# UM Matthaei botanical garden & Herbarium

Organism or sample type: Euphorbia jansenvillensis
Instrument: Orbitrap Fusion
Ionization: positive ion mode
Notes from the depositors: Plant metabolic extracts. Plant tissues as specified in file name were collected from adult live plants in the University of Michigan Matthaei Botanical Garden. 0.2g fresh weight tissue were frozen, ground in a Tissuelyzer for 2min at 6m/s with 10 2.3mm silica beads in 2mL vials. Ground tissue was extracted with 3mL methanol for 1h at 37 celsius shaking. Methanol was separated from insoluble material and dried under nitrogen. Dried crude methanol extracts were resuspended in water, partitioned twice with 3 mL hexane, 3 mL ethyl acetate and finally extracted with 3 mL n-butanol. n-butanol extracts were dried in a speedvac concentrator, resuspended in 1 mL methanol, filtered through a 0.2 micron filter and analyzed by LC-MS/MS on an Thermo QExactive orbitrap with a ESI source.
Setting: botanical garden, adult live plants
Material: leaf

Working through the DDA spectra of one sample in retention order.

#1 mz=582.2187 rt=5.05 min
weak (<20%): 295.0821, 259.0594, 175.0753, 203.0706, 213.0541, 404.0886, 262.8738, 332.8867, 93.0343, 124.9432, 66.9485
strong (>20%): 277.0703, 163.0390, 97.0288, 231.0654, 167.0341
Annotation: C27H36NO13+; most likely C27H32O13 as [M+NH4]+. No structure assigned.
Peak assignments: 93.0343 C6H5O+ | 97.0288 C5H5O2+ | 163.0390 C9H7O3+ | 167.0341 C8H7O4+ | 175.0753 C11H11O2+ | 203.0706 C12H11O3+ | 213.0541 C13H9O3+ | 231.0654 C13H11O4+ | 259.0594 C14H11O5+ | 277.0703 C14H13O6+ | 295.0821 C14H15O7+

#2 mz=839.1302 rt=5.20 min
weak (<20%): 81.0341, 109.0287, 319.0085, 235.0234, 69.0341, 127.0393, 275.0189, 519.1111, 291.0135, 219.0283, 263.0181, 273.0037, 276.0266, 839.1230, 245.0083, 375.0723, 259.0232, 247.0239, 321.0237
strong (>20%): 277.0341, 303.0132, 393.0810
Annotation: Composition C38H31O22+; not identified further. Likely class: Tannins.
Peak assignments: 69.0341 C4H5O+ | 81.0341 C5H5O+ | 109.0287 C6H5O2+ | 127.0393 C6H7O3+ | 219.0283 C11H7O5+ | 235.0234 C11H7O6+ | 263.0181 C12H7O7+ | 275.0189 C13H7O7+ | 277.0341 C13H9O7+ | 291.0135 C13H7O8+ | 393.0810 C18H17O10+ | 519.1111 C24H23O13+ | 839.1230 C38H31O22+ precursor

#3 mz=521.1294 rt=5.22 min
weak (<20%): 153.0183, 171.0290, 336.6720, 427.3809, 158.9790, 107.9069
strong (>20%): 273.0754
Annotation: C24H25O13+; most likely C24H24O13 as [M+H]+. No structure assigned. Likely class: Flavonoids.
Peak assignments: 153.0183 C7H5O4+ | 171.0290 C7H7O5+ | 273.0754 C15H13O5+
Chance of each structure for C24H24O13 [M+H]+: O=C(O)CC(=O)OCC1OC(Oc2cc(O)c3c(c2)OC(c2ccc(O)cc2)CC3=O)C(O)C(O)C1O (0.48) | O=C(O)CC(=O)OCC1OC(Oc2ccc(C3CC(=O)c4c(O)cc(O)cc4O3)cc2)C(O)C(O)C1O (in silico) (0.04) | not listed (0.48)

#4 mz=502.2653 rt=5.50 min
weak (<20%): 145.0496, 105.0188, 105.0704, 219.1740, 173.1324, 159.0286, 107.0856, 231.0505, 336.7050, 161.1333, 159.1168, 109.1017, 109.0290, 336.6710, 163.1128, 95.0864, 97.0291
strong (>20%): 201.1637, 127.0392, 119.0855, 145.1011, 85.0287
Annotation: C24H40NO10+; most likely C24H36O10 as [M+NH4]+. No structure assigned. Likely class: Prenol lipids.
Peak assignments: 85.0287 C4H5O2+ | 95.0864 C7H11+ | 97.0291 C5H5O2+ | 105.0188 C3H5O4+ | 105.0704 C8H9+ | 107.0856 C8H11+ | 109.0290 C6H5O2+ | 109.1017 C8H13+ | 119.0855 C9H11+ | 127.0392 C6H7O3+ | 145.0496 C6H9O4+ | 145.1011 C11H13+ | 159.0286 C6H7O5+ | 159.1168 C12H15+ | 161.1333 C12H17+ | 163.1128 C11H15O+ | 173.1324 C13H17+ | 201.1637 C15H21+ | 219.1740 C15H23O+ | 231.0505 C9H11O7+

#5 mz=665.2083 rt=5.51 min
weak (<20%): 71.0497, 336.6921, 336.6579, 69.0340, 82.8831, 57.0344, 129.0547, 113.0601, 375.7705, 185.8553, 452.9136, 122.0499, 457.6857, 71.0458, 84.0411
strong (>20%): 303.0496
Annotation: Composition C31H37O16+; not identified further. Likely class: Flavonoids.
Peak assignments: 57.0344 C3H5O+ | 69.0340 C4H5O+ | 71.0497 C4H7O+ | 113.0601 C6H9O2+ | 129.0547 C6H9O3+ | 303.0496 C15H11O7+

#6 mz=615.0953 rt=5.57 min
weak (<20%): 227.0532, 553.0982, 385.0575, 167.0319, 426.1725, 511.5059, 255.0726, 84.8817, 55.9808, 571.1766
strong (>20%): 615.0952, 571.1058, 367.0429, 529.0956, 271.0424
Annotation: C26H24NaO16+; most likely C26H24O16 as [M+Na]+. No structure assigned.
Peak assignments: 167.0319 C6H8NaO4+ | 227.0532 C8H12NaO6+ | 271.0424 C9H12NaO8+ | 367.0429 C17H12NaO8+ | 529.0956 C23H22NaO13+ (C3H2O3 lost) | 553.0982 C25H22NaO13+ (CH2O3 lost) | 571.1058 C25H24NaO14+ (CO2 lost) | 615.0952 C26H24NaO16+ precursor

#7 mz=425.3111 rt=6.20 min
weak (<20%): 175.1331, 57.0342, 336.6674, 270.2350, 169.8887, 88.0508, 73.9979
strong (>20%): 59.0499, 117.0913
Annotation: PPG (7), CC(O)COC(C)COC(C)COC(C)COC(C)COC(C)COC(C)CO; C21H44O8, [M+H]+. No standard was run. Likely class: Organooxygen compounds.
Peak assignments: 57.0342 C3H5O+ | 59.0499 C3H7O+ | 117.0913 C6H13O2+ | 175.1331 C9H19O3+
Chance of each structure for C21H44O8 [M+H]+: PPG (7), CC(O)COC(C)COC(C)COC(C)COC(C)COC(C)COC(C)CO (0.96) | not listed (0.04)

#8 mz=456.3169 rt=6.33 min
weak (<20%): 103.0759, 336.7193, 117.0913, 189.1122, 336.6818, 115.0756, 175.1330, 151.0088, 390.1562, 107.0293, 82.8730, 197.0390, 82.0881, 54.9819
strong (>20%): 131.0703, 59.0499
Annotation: C21H46NO9+; most likely C21H42O9 as [M+NH4]+. No structure assigned. Likely class: Organooxygen compounds.
Peak assignments: 59.0499 C3H7O+ | 103.0759 C5H11O2+ | 115.0756 C6H11O2+ | 117.0913 C6H13O2+ | 131.0703 C6H11O3+ | 175.1330 C9H19O3+ | 189.1122 C9H17O4+
Chance of each structure for C21H42O9 [M+NH4]+: CC(O)COC(C)COC(C)COC(C)COC(C)COC(C)COC(C)C(=O)O (in silico) (0.15) | CC(O)COC(C)COC(C)COC(C)COC(C)COC(C)COCCC(=O)O (0.05) | not listed (0.80)
